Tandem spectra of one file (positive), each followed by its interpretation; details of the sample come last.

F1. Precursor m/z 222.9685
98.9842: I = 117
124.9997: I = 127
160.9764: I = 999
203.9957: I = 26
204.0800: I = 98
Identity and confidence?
Composition C4H10Cl2O4P+; not identified further. May be an in-source fragment. Confidence 0.95. RT = 831 s

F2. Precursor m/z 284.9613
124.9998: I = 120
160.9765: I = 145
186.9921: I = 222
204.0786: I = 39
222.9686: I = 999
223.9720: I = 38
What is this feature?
Tris(2-chloroethyl) phosphate, C6H12Cl3O4P, [M+H]+, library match (level 2). SMILES ClCCOP(=O)(OCCCl)OCCCl. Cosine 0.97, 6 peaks. RT = 848 s

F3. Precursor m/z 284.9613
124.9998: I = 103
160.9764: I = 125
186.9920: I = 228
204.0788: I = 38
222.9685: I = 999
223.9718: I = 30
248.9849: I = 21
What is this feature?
Putatively Tris(2-chloroethyl) phosphate (C6H12Cl3O4P, [M+H]+): C(CCl)OP(=O)(OCCCl)OCCCl. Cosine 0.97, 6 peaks. RT = 853 s.
Annotated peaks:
248.9849 C6H12Cl2O4P+ (loss of HCl)

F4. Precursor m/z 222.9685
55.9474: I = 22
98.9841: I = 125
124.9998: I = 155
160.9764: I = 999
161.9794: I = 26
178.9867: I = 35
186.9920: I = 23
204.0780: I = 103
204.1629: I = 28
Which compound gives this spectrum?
Composition C4H10Cl2O4P+; not identified further. May be an in-source fragment. Confidence 0.95. RT = 855 s

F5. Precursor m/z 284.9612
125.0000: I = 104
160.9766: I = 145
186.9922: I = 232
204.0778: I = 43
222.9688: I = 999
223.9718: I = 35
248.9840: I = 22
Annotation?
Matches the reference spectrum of Tris(2-chloroethyl) phosphate. Formula C6H12Cl3O4P, ion [M+H]+, structure O=P(OCCCl)(OCCCl)OCCCl. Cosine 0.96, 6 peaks. RT = 876 s.
Annotated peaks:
248.9840 C6H12Cl2O4P+ (loss of HCl)

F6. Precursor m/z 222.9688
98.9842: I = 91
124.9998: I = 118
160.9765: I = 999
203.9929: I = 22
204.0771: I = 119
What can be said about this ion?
Composition C4H10Cl2O4P+; not identified further. May be an in-source fragment. Confidence 0.95. RT = 877 s

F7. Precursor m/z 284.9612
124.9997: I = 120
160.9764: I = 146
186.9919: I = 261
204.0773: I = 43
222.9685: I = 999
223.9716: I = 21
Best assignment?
C6H12Cl3O4P, seen as [M+H]+. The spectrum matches Tris(2-chloroethyl) phosphate, O=P(OCCCl)(OCCCl)OCCCl (MSI level 2). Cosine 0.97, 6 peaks. RT = 879 s

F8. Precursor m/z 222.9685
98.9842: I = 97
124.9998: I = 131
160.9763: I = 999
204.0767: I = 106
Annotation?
Composition C4H10Cl2O4P+; not identified further. May be an in-source fragment. Confidence 0.95. RT = 881 s

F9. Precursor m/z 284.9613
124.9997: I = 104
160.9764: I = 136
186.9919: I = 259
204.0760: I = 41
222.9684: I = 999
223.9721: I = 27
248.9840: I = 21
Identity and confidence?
Tris(2-chloroethyl) phosphate, C6H12Cl3O4P, [M+H]+, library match (level 2). SMILES C(CCl)OP(=O)(OCCCl)OCCCl. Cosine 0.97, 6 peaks. RT = 885 s.
Annotated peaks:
248.9840 C6H12Cl2O4P+ (loss of HCl)

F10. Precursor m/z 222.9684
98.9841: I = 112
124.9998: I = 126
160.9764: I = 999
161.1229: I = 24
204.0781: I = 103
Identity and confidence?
Composition C4H10Cl2O4P+; not identified further. May be an in-source fragment. Confidence 0.95. RT = 886 s

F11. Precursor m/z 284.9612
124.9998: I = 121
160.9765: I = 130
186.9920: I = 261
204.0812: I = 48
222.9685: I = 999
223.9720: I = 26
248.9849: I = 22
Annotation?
Neutral formula C6H12Cl3O4P ([M+H]+); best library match Tris(2-chloroethyl) phosphate, SMILES O=P(OCCCl)(OCCCl)OCCCl. No standard was run, so an isomer is possible. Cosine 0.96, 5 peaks. RT = 890 s.
Annotated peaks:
248.9849 C6H12Cl2O4P+ (loss of HCl)

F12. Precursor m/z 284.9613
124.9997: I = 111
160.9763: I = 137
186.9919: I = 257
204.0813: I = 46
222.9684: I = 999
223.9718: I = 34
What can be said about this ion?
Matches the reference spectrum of Tris(2-chloroethyl) phosphate. Formula C6H12Cl3O4P, ion [M+H]+, structure O=P(OCCCl)(OCCCl)OCCCl. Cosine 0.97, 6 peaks. RT = 895 s

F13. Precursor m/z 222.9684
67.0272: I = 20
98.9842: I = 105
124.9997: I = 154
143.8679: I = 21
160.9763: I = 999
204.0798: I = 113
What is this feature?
Composition C4H10Cl2O4P+; not identified further. May be an in-source fragment. Confidence 0.95. RT = 896 s

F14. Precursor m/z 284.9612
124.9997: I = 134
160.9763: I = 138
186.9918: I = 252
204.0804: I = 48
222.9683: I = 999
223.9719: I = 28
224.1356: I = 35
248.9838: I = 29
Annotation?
Tris(2-chloroethyl) phosphate, C6H12Cl3O4P, [M+H]+, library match (level 2). SMILES P(=O)(OCCCl)(OCCCl)OCCCl. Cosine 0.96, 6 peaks. RT = 903 s.
Annotated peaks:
248.9838 C6H12Cl2O4P+ (loss of HCl)

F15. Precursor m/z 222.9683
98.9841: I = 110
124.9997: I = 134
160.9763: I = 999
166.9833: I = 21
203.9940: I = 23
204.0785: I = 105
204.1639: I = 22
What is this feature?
Composition C4H10Cl2O4P+; not identified further. May be an in-source fragment. Confidence 0.95. RT = 904 s

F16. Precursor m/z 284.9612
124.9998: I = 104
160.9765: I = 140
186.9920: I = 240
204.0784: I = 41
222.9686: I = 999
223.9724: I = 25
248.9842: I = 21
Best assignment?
[M+H]+, C6H12Cl3O4P, O=P(OCCCl)(OCCCl)OCCCl, Tris(2-chloroethyl) phosphate [level 2]. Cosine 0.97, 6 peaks. RT = 911 s.
Annotated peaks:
248.9842 C6H12Cl2O4P+ (loss of HCl)

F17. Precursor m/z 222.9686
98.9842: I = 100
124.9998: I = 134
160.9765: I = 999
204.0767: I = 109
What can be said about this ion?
Composition C4H10Cl2O4P+; not identified further. May be an in-source fragment. Confidence 0.95. RT = 912 s

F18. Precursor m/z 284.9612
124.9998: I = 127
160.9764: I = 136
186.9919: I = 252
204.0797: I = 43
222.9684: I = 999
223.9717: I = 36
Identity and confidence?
Putatively Tris(2-chloroethyl) phosphate (C6H12Cl3O4P, [M+H]+): O=P(OCCCl)(OCCCl)OCCCl. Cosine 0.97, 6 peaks. RT = 916 s

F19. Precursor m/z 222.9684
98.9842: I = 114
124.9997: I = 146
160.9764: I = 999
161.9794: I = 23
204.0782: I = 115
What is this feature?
Composition C4H10Cl2O4P+; not identified further. May be an in-source fragment. Confidence 0.95. RT = 918 s

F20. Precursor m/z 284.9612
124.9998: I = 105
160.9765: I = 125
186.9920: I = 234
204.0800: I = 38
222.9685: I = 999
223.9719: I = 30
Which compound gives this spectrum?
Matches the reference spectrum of Tris(2-chloroethyl) phosphate. Formula C6H12Cl3O4P, ion [M+H]+, structure O=P(OCCCl)(OCCCl)OCCCl. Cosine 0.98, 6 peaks. RT = 922 s

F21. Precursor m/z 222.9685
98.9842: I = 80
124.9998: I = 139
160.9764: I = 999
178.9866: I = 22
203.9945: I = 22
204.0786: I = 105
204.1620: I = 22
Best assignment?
Composition C4H10Cl2O4P+; not identified further. May be an in-source fragment. Confidence 0.95. RT = 923 s

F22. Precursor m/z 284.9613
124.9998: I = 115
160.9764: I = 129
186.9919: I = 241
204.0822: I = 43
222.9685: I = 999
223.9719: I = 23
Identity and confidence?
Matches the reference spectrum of Tris(2-chloroethyl) phosphate. Formula C6H12Cl3O4P, ion [M+H]+, structure O=P(OCCCl)(OCCCl)OCCCl. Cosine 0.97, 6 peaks. RT = 927 s

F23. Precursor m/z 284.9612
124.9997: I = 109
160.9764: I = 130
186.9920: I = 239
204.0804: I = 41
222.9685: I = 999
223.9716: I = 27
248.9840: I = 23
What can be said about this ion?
[M+H]+, C6H12Cl3O4P, C(CCl)OP(=O)(OCCCl)OCCCl, Tris(2-chloroethyl) phosphate [level 2]. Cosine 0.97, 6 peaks. RT = 932 s.
Annotated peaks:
248.9840 C6H12Cl2O4P+ (loss of HCl)

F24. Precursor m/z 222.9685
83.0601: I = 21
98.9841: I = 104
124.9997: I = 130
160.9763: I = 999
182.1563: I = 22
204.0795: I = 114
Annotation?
Composition C4H10Cl2O4P+; not identified further. May be an in-source fragment. Confidence 0.95. RT = 934 s

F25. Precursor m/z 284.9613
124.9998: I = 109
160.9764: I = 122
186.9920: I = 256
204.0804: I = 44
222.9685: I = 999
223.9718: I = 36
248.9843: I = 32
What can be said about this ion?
[M+H]+ of Tris(2-chloroethyl) phosphate (C6H12Cl3O4P); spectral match. C(CCl)OP(=O)(OCCCl)OCCCl Isomers are not excluded. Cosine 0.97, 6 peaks. RT = 970 s.
Annotated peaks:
248.9843 C6H12Cl2O4P+ (loss of HCl)

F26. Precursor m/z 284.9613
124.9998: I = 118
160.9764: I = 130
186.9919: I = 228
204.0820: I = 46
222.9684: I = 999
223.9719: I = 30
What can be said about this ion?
Neutral formula C6H12Cl3O4P ([M+H]+); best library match Tris(2-chloroethyl) phosphate, SMILES O=P(OCCCl)(OCCCl)OCCCl. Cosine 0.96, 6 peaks. RT = 973 s

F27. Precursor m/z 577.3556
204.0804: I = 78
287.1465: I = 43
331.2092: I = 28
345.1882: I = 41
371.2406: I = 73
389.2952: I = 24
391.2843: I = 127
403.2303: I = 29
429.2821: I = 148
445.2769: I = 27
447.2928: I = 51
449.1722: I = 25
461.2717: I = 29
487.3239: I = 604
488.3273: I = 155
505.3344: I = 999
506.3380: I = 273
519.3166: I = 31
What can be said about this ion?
Not annotated. RT = 975 s

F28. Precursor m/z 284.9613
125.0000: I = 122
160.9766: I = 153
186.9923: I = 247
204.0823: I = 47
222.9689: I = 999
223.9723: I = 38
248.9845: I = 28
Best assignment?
[M+H]+, C6H12Cl3O4P, O=P(OCCCl)(OCCCl)OCCCl, Tris(2-chloroethyl) phosphate [level 2]. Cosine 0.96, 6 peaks. RT = 980 s.
Annotated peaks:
248.9845 C6H12Cl2O4P+ (loss of HCl)

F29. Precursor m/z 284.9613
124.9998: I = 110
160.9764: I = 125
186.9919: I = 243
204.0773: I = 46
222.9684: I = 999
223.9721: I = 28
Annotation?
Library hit: Tris(2-chloroethyl) phosphate; C6H12Cl3O4P; [M+H]+; O=P(OCCCl)(OCCCl)OCCCl. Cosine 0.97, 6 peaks. RT = 983 s

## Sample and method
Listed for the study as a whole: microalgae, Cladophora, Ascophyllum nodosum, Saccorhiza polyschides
Acquired on: LTQ Orbitrap
Extract: ethyl acetate
Material: microalgal culture extract
Strain: CCAP 1010-11
Dataset: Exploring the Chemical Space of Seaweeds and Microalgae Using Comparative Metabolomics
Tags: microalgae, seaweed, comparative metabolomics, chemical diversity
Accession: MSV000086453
